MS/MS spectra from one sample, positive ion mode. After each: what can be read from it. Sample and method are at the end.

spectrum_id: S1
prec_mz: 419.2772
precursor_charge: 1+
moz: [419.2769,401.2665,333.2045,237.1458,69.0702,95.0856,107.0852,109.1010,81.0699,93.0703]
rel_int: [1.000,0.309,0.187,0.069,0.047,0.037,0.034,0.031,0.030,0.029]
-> Ion C23H40NaO5+, likely [M+Na]+ of C23H40O5; structure open. Likely class: Fatty Acyls. Estimated probability 0.94. Retention time: 445 s.
Possible structures for C23H40O5 [M+Na]+ (probability): CCCCC(O)C(C)(C)C=CC1C(O)CC(=O)C1CCCCCCC(=O)OC 6%; CCC=C(C)CC(C)C(=O)C(C)C1(O)OC(C(C)C(=O)CC)C(C)C(O)C1C 3%; CCCCC(C)(O)CC=CC1CCC(=O)C1CCCCCCC(=O)C(O)OC 3%; other 88%
Peak formulas, by exact mass: 69.0702 C5H9+; 81.0699 C6H9+; 93.0703 C7H9+; 95.0856 C7H11+; 107.0852 C8H11+; 109.1010 C8H13+; 237.1458 C12H22NaO3+; 333.2045 C18H30NaO4+ (loss of C5H10O); 401.2665 C23H38NaO4+ (loss of H2O); 419.2769 C23H40NaO5+ precursor

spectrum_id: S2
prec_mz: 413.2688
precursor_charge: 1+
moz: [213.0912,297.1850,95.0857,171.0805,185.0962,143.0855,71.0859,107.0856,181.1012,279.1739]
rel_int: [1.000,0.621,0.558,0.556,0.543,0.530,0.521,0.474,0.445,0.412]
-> Tentative composition C26H37O4+. Estimated probability 0.57. Retention time: 446 s.
Peak formulas, by exact mass: 71.0859 C5H11+; 95.0857 C7H11+; 107.0856 C8H11+; 143.0855 C11H11+; 171.0805 C12H11O+; 181.1012 C14H13+; 185.0962 C13H13O+; 213.0912 C14H13O2+; 279.1739 C20H23O+; 297.1850 C20H25O2+

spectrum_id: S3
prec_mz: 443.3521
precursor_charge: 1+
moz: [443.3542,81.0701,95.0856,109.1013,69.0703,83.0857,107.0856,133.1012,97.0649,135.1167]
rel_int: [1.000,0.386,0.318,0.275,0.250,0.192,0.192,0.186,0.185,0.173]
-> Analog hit: Panaxatriol | CC1(C)CCCC(C)(C2CCC3(C)C2C(O)CC2C4(C)CCC(O)C(C)(C)C4C(O)CC23C)O1 | [M+H-H2O]+ | delta -16.0313 | -CH4. That gives C29H47O3+. The link is tentative. Retention time: 448 s.
Peak formulas, by exact mass: 69.0703 C5H9+; 81.0701 C6H9+; 83.0857 C6H11+; 95.0856 C7H11+; 107.0856 C8H11+; 109.1013 C8H13+; 135.1167 C10H15+; 443.3542 C29H47O3+ precursor

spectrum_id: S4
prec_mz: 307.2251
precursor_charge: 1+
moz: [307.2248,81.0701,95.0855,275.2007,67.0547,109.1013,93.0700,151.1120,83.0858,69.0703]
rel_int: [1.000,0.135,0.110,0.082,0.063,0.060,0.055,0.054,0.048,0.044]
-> Ion formula C17H32NaO3+; adduct and structure open. Another ion of the same compound would help confirm this. Estimated probability 0.91. Retention time: 450 s.
Peak formulas, by exact mass: 67.0547 C5H7+; 69.0703 C5H9+; 81.0701 C6H9+; 83.0858 C6H11+; 93.0700 C7H9+; 95.0855 C7H11+; 109.1013 C8H13+; 151.1120 C10H15O+; 307.2248 C17H32NaO3+ precursor

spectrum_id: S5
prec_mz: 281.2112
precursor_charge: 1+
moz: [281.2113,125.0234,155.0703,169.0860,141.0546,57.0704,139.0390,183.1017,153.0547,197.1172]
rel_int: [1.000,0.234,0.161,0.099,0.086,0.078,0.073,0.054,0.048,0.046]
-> Ion C17H29O3+, likely [M+H]+ of C17H28O3; structure open. Estimated probability 0.99. Retention time: 452 s.
Possible structures for C17H28O3 [M+H]+ (probability): CCCCCCCCCCCCc1c(O)ccoc1=O (in silico) 12%; other 88%
Peak formulas, by exact mass: 57.0704 C4H9+; 125.0234 C6H5O3+; 139.0390 C7H7O3+; 141.0546 C7H9O3+; 153.0547 C8H9O3+; 155.0703 C8H11O3+; 169.0860 C9H13O3+; 183.1017 C10H15O3+ (loss of C7H14); 197.1172 C11H17O3+ (loss of C6H12); 281.2113 C17H29O3+ precursor

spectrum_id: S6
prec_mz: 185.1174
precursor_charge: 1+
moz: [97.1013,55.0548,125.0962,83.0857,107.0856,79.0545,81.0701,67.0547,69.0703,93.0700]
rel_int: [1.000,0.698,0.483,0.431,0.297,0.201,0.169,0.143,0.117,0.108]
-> Ion formula C10H17O3+; adduct and structure open. Estimated probability 1.00. Retention time: 456 s.
Peak formulas, by exact mass: 55.0548 C4H7+; 67.0547 C5H7+; 69.0703 C5H9+; 79.0545 C6H7+; 81.0701 C6H9+; 83.0857 C6H11+; 93.0700 C7H9+ (loss of C3H8O3); 97.1013 C7H13+ (loss of C3H4O3); 107.0856 C8H11+ (loss of C2H6O3); 125.0962 C8H13O+ (loss of C2H4O2)

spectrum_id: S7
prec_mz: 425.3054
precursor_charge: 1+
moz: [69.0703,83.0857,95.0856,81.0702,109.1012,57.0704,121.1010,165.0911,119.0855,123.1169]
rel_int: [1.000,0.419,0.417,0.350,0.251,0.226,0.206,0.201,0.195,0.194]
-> Not annotated. Retention time: 463 s.

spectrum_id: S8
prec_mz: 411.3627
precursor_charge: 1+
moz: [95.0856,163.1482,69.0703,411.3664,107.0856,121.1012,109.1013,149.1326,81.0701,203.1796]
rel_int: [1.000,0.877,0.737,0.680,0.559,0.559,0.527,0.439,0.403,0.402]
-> Level 3: related to the [M+H-H2O]+ ion of Katonic acid methyl ester, COC(=O)C1(C)CCC2(C)CCC3(C)C(=CCC4C5(C)CCC(O)C(C)(C)C5CCC43C)C2C1, with -C2H2O (-42.0106 Da). Ion formula C29H47O+. Retention time: 463 s.
Peak formulas, by exact mass: 69.0703 C5H9+; 81.0701 C6H9+; 95.0856 C7H11+; 107.0856 C8H11+; 109.1013 C8H13+; 149.1326 C11H17+; 163.1482 C12H19+; 203.1796 C15H23+; 411.3664 C29H47O+ precursor

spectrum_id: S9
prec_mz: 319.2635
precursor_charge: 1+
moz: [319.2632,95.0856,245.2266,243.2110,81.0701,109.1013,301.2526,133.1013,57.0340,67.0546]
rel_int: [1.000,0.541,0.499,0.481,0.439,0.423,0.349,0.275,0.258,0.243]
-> Ion formula C21H35O2+; adduct and structure open. Estimated probability 1.00. Retention time: 466 s.
Peak formulas, by exact mass: 57.0340 C3H5O+; 67.0546 C5H7+; 81.0701 C6H9+; 95.0856 C7H11+; 109.1013 C8H13+; 243.2110 C18H27+ (loss of C3H8O2); 245.2266 C18H29+ (loss of C3H6O2); 301.2526 C21H33O+ (loss of H2O); 319.2632 C21H35O2+ precursor

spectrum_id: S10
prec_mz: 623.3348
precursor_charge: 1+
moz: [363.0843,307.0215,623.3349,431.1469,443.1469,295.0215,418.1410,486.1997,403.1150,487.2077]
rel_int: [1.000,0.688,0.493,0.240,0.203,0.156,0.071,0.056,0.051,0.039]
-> Ion C38H48NaO6+, likely [M+Na]+ of C38H48O6; structure open. Likely class: Benzopyrans. Estimated probability 0.97. Retention time: 473 s.
Possible structures for C38H48O6 [M+Na]+ (probability): CC(C)=CCCC1(C)C(CC=C(C)C)CC2(CC=C(C)C)C(=O)c3c(oc4c(O)c(O)ccc4c3=O)C1(CC=C(C)C)C2=O 15%; C=C(C)C(CC=C(C)C)CC12CC(CC=C(C)C)C(C)(C)C(CC=C(C)C)(C1=O)c1oc3cc(O)c(O)cc3c(=O)c1C2=O 9%; other 76%
Peak formulas, by exact mass: 295.0215 C14H8NaO6+; 307.0215 C15H8NaO6+; 363.0843 C19H16NaO6+; 403.1150 C22H20NaO6+; 431.1469 C24H24NaO6+; 443.1469 C25H24NaO6+; 623.3349 C38H48NaO6+ precursor

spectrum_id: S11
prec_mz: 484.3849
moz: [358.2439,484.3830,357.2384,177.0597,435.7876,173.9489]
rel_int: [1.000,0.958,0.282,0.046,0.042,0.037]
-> Unassigned. Retention time: 479 s.

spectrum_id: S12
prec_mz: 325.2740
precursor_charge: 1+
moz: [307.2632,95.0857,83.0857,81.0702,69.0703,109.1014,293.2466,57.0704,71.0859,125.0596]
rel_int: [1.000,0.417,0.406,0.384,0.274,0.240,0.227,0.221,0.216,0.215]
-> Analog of FA 16:1; mass difference +70.0419, +C4H6O. So [M+H]+ of C20H36O3. The formula is firmer than the structure. Retention time: 495 s.
Peak formulas, by exact mass: 57.0704 C4H9+; 69.0703 C5H9+; 71.0859 C5H11+; 81.0702 C6H9+; 83.0857 C6H11+; 95.0857 C7H11+; 109.1014 C8H13+; 307.2632 C20H35O2+ (loss of H2O)

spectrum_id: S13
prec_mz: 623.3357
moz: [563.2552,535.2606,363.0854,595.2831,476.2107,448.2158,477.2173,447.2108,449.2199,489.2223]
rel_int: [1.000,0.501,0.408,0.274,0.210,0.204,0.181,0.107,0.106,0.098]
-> Unknown. Retention time: 497 s.

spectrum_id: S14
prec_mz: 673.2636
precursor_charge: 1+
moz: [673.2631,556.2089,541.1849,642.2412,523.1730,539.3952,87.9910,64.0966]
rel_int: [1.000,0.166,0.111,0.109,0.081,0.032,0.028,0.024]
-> No confident match or formula. Retention time: 500 s.

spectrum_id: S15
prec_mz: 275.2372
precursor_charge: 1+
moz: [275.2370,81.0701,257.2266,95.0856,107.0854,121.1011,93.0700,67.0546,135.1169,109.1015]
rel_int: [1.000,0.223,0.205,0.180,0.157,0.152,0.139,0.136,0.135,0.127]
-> Ion formula C19H31O+; adduct and structure open. Estimated probability 1.00. Retention time: 506 s.
Peak formulas, by exact mass: 67.0546 C5H7+; 81.0701 C6H9+; 93.0700 C7H9+; 95.0856 C7H11+; 107.0854 C8H11+; 109.1015 C8H13+; 135.1169 C10H15+; 257.2266 C19H29+ (loss of H2O); 275.2370 C19H31O+ precursor

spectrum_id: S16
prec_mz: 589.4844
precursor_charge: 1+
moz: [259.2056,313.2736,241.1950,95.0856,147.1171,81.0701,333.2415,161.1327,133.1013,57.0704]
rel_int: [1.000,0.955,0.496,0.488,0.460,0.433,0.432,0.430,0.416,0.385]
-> Ion C37H65O5+, likely [M+H]+ of C37H64O5; structure open. Estimated probability 0.92. Retention time: 510 s.
Peak formulas, by exact mass: 57.0704 C4H9+; 81.0701 C6H9+; 95.0856 C7H11+; 147.1171 C11H15+; 161.1327 C12H17+; 241.1950 C18H25+; 259.2056 C18H27O+; 313.2736 C19H37O3+

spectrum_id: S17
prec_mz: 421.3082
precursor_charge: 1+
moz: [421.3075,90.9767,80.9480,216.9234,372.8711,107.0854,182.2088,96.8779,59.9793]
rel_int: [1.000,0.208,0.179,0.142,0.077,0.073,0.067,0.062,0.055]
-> Unassigned. Retention time: 547 s.

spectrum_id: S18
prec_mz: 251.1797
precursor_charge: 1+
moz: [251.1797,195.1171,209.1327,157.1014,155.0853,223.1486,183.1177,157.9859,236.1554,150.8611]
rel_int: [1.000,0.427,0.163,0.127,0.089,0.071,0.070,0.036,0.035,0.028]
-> Ion formula C19H23+; adduct and structure open. Estimated probability 0.99. Retention time: 565 s.
Peak formulas, by exact mass: 155.0853 C12H11+ (loss of C7H12); 157.1014 C12H13+ (loss of C7H10); 183.1177 C14H15+ (loss of C5H8); 195.1171 C15H15+ (loss of C4H8); 209.1327 C16H17+ (loss of C3H6); 223.1486 C17H19+ (loss of C2H4); 251.1797 C19H23+ precursor

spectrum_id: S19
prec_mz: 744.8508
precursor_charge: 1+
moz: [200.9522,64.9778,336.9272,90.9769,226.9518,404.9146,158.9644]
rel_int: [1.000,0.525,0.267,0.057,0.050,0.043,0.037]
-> Unassigned. Retention time: 712 s.

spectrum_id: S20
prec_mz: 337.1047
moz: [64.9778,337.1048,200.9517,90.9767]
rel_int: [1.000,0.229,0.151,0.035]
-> Unknown. Retention time: 715 s.

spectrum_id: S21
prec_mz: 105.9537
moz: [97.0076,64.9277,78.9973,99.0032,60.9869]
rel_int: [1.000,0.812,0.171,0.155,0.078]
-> Unknown. Retention time: 718 s.

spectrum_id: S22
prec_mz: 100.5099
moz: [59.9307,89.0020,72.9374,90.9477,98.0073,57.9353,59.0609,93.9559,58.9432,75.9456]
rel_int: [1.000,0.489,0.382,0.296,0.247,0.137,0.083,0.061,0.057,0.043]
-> No annotation. Retention time: 718 s.

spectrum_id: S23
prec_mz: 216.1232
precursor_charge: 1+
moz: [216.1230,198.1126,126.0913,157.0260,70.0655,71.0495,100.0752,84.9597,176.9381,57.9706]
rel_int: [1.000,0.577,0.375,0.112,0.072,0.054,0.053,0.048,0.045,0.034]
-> Ion formula C10H18NO4+; adduct and structure open. Estimated probability 1.00. Retention time: 735 s.
Peak formulas, by exact mass: 70.0655 C4H8N+; 71.0495 C4H7O+; 100.0752 C5H10NO+; 126.0913 C7H12NO+ (loss of C3H6O3); 198.1126 C10H16NO3+ (loss of H2O); 216.1230 C10H18NO4+ precursor

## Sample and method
Source given for the study: environmental samples
MS platform: Q Exactive
Preparation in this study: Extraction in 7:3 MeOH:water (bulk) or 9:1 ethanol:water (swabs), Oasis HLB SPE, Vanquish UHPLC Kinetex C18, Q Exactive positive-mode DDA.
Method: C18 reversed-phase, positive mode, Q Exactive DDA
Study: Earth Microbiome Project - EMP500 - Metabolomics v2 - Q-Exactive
